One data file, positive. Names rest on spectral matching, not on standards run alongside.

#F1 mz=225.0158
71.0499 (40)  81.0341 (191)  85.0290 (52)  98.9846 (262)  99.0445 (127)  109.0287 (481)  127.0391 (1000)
The ion is C6H10O7P+. (p = 0.96). It comes off at 4.1 min.
Candidates, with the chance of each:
- O=P1(O)OCC2OC(O)C(O)C(O)C2O1 as [M+H-H2O]+: 0.06
- O=C1C=CC(C(O)COP(=O)(O)O)O1 as [M+H]+: 0.04
- O=C1COP(=O)(O)OCC(O)C(O)C1O as [M+H-H2O]+: 0.04
- something else: 0.86

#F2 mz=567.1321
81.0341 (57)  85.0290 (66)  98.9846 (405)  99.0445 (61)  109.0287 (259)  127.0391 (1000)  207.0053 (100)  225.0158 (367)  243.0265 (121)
The ion is C18H32O18P+. Class: Organooxygen compounds. (p = 0.95). It comes off at 4.1 min.

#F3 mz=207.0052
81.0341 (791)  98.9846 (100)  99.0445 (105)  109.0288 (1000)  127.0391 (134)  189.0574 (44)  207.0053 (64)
The ion is C6H8O6P+. (p = 1.00). It comes off at 4.2 min.

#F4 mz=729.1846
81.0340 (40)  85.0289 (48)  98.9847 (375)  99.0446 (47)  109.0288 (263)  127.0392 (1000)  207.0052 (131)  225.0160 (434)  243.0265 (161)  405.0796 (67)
The ion is C24H42O23P+. Class: Organooxygen compounds. (p = 0.96). It comes off at 4.3 min.

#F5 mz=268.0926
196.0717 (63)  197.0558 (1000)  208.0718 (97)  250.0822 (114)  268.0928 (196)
Best ion formula, uncertain: C11H14N3O5+. (p = 0.72). It comes off at 4.5 min.

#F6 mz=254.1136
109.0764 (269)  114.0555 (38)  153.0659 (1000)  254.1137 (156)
C11H16N3O4+; most likely C11H15N3O4 as [M+H]+. No structure assigned. Class: Carboxylic acids and derivatives. (p = 0.81). It comes off at 4.6 min.

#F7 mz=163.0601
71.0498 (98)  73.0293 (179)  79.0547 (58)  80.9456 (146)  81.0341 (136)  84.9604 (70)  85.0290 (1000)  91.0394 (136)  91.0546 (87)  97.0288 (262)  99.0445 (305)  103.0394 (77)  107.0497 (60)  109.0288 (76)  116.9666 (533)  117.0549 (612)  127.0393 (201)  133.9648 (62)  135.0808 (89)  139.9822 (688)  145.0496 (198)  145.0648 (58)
The ion is C6H11O5+. (p = 0.98). It comes off at 4.8 min.

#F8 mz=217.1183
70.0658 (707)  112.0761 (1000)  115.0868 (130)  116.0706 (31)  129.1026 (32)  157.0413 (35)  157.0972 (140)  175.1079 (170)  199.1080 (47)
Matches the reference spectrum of 2,5-Bis(acetylamino)pentanoic acid. Formula C9H16N2O4, ion [M+H]+, structure CC(=O)NCCCC(NC(C)=O)C(=O)O. No standard was run, so an isomer is possible. Class: Organic acids and derivatives > Carboxylic acids and derivatives. It comes off at 4.9 min.

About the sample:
Species named by the depositors: Streptomyces
Mass spectrometer: Q Exactive
Study design: Streptomyces species, including clavulanic acid producers, were grown on solid media and extracted with methanol (M) or PBS. Extracts were compared by untargeted LC-MS/MS to link metabolites to biosynthetic gene clusters. Runs include overexpression and knockout strains versus wild type, several media, environmental samples, media controls and blanks.
Title: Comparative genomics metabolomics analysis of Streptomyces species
